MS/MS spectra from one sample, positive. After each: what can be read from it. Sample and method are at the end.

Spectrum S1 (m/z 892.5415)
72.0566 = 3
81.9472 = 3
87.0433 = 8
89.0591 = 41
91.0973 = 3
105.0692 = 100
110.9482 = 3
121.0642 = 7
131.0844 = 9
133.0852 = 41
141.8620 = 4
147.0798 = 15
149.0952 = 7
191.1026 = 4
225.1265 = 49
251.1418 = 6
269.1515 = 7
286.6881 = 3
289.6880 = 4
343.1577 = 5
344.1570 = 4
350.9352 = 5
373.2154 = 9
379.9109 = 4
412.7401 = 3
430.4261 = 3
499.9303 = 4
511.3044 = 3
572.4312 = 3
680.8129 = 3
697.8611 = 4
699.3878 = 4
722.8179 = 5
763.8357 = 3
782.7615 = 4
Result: Assigned ions: 373.2154 C26H29O2+, 225.1265 C16H17O+, 147.0798 C10H11O+, 131.0844 C10H11+, 105.0692 C8H9+, 87.0433 C4H7O2+. Likely formula C48H74O14 ([M+NH4]+, ion C48H78NO14+). Estimated probability 0.91. RT = 9.6 min.
Candidates for C48H74O14 [M+NH4]+, with the chance of each: CC(c1ccccc1)c1ccc(OCCOCCOCCOCCOCCOCCOCCOCCOCCOCCOCCOCCOCCO)c(C(C)c2ccccc2)c1 (0.30); none of these (0.70)

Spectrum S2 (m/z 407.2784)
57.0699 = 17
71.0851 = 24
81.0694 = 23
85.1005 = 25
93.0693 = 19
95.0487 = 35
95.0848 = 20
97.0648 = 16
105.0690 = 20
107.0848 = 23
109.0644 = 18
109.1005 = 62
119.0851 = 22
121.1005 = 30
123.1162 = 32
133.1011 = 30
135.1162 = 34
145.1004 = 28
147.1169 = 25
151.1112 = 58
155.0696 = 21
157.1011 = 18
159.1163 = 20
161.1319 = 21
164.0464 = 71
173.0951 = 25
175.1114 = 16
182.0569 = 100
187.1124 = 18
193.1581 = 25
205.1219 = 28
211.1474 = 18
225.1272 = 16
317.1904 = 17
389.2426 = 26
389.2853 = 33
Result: Assigned ions: 151.1112 C10H15O+, 135.1162 C10H15+, 109.1005 C8H13+, 95.0487 C6H7O+. Likely formula C24H38O5 ([M+H]+, ion C24H39O5+). Estimated probability 0.93. RT = 9.4 min

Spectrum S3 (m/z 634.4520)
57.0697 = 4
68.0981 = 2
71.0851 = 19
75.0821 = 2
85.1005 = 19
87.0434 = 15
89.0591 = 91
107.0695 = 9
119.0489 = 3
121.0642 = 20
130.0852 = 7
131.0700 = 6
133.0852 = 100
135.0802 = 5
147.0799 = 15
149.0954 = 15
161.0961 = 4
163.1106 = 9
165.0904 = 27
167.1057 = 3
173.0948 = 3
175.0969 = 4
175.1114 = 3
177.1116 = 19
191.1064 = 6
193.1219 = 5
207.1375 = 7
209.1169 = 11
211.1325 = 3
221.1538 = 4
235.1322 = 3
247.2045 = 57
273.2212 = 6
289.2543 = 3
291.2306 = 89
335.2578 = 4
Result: Fragments: 291.2306 C19H31O2+, 247.2045 C17H27O+, 165.0904 C10H13O2+, 133.0852 C6H13O3+, 121.0642 C8H9O+, 89.0591 C4H9O2+. Composition C33H64NO10+; not identified further. Estimated probability 1.00. RT = 10.0 min

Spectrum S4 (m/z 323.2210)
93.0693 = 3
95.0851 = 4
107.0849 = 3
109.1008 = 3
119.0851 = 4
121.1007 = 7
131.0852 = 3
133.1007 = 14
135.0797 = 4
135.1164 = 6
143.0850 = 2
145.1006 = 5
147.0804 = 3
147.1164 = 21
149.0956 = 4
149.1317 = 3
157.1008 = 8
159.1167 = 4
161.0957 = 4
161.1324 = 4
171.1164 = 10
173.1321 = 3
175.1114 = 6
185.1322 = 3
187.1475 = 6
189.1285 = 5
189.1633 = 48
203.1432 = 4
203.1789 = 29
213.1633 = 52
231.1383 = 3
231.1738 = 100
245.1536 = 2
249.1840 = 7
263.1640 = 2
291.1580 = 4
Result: Fragment formulas: 231.1738 C16H23O+, 213.1633 C16H21+, 203.1789 C15H23+, 189.1633 C14H21+, 147.1164 C11H15+, 133.1007 C10H13+. Composition C19H31O4+; not identified further. Estimated probability 1.00. RT = 8.4 min

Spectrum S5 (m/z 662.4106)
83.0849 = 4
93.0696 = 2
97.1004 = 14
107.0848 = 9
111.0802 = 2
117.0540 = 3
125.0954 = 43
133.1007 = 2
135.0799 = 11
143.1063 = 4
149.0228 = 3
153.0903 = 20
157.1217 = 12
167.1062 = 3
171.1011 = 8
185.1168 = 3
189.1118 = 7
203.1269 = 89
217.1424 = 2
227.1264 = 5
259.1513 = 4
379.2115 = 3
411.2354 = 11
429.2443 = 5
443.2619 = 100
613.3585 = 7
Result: Fragments: 443.2619 C23H39O8+, 203.1269 C10H19O4+. Likely formula C33H56O12 ([M+NH4]+, ion C33H60NO12+). Estimated probability 0.99. RT = 10.4 min.
Candidates for C33H56O12 [M+NH4]+, with the chance of each: COC(=O)CCCCCCCC(=O)OCC(COC(=O)CCCCCCCC(=O)OC)OC(=O)CCCCCCCC(=O)OC (in silico) (0.17); none of these (0.83)

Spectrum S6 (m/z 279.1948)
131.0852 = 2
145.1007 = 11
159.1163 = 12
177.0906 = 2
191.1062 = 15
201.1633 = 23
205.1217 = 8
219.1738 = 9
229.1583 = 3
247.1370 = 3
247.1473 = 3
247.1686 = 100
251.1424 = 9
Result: Assigned ions: 247.1686 C16H23O2+, 201.1633 C15H21+, 191.1062 C12H15O2+. Composition C17H27O3+; not identified further. Estimated probability 0.99. RT = 9.6 min

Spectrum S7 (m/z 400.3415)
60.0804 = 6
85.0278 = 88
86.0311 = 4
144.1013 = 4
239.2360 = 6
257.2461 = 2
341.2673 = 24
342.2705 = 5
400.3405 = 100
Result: Assigned ions: 341.2673 C20H37O4+, 239.2360 C16H31O+, 85.0278 C4H5O2+. Composition C23H46NO4+; not identified further. Likely class: Fatty Acyls. Estimated probability 1.00. RT = 9.3 min

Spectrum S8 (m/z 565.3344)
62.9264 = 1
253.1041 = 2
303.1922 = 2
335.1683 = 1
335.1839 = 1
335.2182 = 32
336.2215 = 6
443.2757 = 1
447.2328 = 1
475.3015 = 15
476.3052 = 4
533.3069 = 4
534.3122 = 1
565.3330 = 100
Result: Fragments: 533.3069 C28H46NaO8+, 475.3015 C26H44NaO6+, 335.2182 C18H32NaO4+, 303.1922 C17H28NaO3+, 253.1041 C11H18NaO5+. Likely formula C29H50O9 ([M+Na]+, ion C29H50NaO9+). Estimated probability 0.98. RT = 10.0 min

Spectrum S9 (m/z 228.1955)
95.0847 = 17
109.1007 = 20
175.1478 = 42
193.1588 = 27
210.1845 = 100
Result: Likely formula C13H25NO2 ([M+H]+, ion C13H26NO2+). Estimated probability 0.88. RT = 8.4 min.
Candidates for C13H25NO2 [M+H]+, with the chance of each: 2-[1-(aminomethyl)-4-tert-butylcyclohexyl]acetic acid, CC(C)(C)C1CCC(CN)(CC(=O)O)CC1 (0.07); CC1(C)CC(C)(C)CC(CN)(CC(=O)O)C1 (0.03); none of these (0.90)

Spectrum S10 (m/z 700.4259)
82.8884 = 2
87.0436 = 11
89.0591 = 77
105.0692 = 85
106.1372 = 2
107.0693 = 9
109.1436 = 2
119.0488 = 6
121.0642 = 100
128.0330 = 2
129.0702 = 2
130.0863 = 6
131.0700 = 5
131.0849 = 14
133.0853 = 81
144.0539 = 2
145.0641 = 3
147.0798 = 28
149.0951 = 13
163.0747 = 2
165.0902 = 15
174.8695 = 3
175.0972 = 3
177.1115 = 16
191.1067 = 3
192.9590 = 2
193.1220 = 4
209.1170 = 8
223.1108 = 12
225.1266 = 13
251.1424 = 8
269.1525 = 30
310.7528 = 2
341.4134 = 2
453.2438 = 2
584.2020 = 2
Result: Main product ions: 121.0642 C8H9O+, 105.0692 C8H9+. Likely formula C36H58O12 ([M+NH4]+, ion C36H62NO12+). Estimated probability 0.95. RT = 8.8 min

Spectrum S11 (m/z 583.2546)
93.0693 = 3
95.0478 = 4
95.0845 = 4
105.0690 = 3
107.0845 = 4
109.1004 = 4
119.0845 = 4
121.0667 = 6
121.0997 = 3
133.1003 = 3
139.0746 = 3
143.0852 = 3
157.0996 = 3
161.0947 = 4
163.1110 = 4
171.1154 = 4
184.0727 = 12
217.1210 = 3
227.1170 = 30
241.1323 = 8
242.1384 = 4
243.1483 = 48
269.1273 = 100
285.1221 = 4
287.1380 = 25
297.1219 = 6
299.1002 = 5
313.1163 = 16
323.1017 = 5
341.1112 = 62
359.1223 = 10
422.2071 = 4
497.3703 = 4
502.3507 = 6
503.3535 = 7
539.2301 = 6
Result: Main product ions: 341.1112 C18H17N2O5+, 269.1273 C16H17N2O2+. Likely formula C33H34N4O6 ([M+H]+, ion C33H35N4O6+). Likely class: Tetrapyrroles and derivatives. Estimated probability 0.94. RT = 9.3 min

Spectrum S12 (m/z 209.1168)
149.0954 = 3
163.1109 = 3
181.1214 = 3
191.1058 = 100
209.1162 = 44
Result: Likely formula C12H16O3 ([M+H]+, ion C12H17O3+). Estimated probability 0.97. RT = 8.6 min

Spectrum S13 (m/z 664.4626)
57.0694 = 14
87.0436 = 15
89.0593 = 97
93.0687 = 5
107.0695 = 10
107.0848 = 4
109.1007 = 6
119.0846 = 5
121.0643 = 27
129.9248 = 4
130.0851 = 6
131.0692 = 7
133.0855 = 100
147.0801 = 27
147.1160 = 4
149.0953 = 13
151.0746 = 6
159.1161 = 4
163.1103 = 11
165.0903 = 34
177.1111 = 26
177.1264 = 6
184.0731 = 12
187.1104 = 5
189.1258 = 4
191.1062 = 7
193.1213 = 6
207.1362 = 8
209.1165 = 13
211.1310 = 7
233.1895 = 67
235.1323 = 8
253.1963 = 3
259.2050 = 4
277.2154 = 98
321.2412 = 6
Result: Fragments: 277.2154 C18H29O2+, 133.0855 C6H13O3+, 89.0593 C4H9O2+. Composition C34H66NO11+; not identified further. Estimated probability 1.00. RT = 9.6 min

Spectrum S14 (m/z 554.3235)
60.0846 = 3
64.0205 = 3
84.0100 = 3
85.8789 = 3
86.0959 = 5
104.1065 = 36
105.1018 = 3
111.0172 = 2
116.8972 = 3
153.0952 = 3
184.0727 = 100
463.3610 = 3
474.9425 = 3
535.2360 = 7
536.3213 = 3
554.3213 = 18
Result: Main product ions: 184.0727 C5H15NO4P+, 104.1065 C5H14NO+, 86.0959 C5H12N+. [M+H]+ of LPC 21:6, C29H48NO7P (rule-based lipid annotation). RT = 8.9 min

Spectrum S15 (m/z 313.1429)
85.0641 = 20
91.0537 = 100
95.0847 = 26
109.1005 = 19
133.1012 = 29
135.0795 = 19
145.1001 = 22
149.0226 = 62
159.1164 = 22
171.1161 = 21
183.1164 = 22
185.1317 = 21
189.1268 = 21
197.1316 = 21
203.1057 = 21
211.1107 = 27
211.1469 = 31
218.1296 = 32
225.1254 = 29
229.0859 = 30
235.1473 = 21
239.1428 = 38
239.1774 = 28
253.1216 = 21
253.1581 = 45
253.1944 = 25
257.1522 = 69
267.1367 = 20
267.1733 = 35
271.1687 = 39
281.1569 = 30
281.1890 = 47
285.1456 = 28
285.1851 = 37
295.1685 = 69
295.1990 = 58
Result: Peaks explained: 257.1522 C17H21O2+, 149.0226 C8H5O3+, 91.0537 C7H7+. Composition C19H21O4+; not identified further. Estimated probability 1.00. RT = 9.8 min.
Candidates for C19H20O4 [M+H]+, with the chance of each: Benzyl butyl phthalate, CCCCOC(=O)c1ccccc1C(=O)OCc1ccccc1 (0.10); none of these (0.90)

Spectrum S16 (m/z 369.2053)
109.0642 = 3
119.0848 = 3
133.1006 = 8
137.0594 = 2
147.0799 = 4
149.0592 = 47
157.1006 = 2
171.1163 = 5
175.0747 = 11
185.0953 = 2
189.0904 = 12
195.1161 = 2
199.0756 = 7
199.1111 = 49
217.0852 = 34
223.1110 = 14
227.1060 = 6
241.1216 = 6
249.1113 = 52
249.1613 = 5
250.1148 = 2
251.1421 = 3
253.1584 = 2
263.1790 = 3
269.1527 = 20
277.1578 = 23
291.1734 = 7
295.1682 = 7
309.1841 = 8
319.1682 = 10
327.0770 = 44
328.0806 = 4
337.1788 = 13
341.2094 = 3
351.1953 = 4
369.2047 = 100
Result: Fragment formulas: 277.1578 C20H21O+, 269.1527 C18H21O2+, 249.1113 C14H17O4+, 217.0852 C13H13O3+, 199.1111 C14H15O+, 149.0592 C9H9O2+. Composition C23H29O4+; not identified further. Estimated probability 0.97. RT = 10.1 min

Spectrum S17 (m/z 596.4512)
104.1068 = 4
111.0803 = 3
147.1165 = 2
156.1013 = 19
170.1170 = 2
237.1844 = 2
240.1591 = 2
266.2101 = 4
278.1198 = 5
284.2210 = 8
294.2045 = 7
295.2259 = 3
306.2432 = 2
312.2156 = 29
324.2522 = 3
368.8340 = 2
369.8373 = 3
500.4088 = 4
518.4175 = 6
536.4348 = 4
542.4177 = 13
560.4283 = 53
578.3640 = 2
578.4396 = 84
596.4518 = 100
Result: Fragment formulas: 578.4396 C34H60NO6+, 560.4283 C34H58NO5+, 542.4177 C34H56NO4+, 312.2156 C17H30NO4+, 284.2210 C16H30NO3+, 156.1013 C8H14NO2+. Composition C34H62NO7+; not identified further. Estimated probability 0.91. RT = 8.7 min

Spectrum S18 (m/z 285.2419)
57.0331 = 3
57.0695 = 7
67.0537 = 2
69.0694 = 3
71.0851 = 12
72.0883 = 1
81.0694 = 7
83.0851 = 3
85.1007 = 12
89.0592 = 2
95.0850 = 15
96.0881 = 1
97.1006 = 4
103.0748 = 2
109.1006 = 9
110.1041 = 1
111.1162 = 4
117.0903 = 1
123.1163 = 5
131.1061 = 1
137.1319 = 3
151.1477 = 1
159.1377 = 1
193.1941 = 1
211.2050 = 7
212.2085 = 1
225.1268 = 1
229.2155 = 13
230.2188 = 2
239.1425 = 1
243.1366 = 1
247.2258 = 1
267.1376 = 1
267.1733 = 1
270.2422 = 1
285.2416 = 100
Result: Peaks explained: 229.2155 C14H29O2+, 95.0850 C7H11+, 85.1007 C6H13+. C17H34O4, seen as [M+H-H2O]+: MG 14:0. Branching and the place of the chain on the backbone are not determined. Belongs to monoacylglycerol. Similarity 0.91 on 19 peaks. RT = 9.2 min

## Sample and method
Source given for the study: environmental samples
Acquired on: LTQ Orbitrap Elite
Setting: coastal pier, diel sampling
Method: positive mode DDA LC-MS/MS, LTQ Orbitrap Elite
Extract: PPL solid-phase extraction
Material: seawater dissolved organic matter
Dataset: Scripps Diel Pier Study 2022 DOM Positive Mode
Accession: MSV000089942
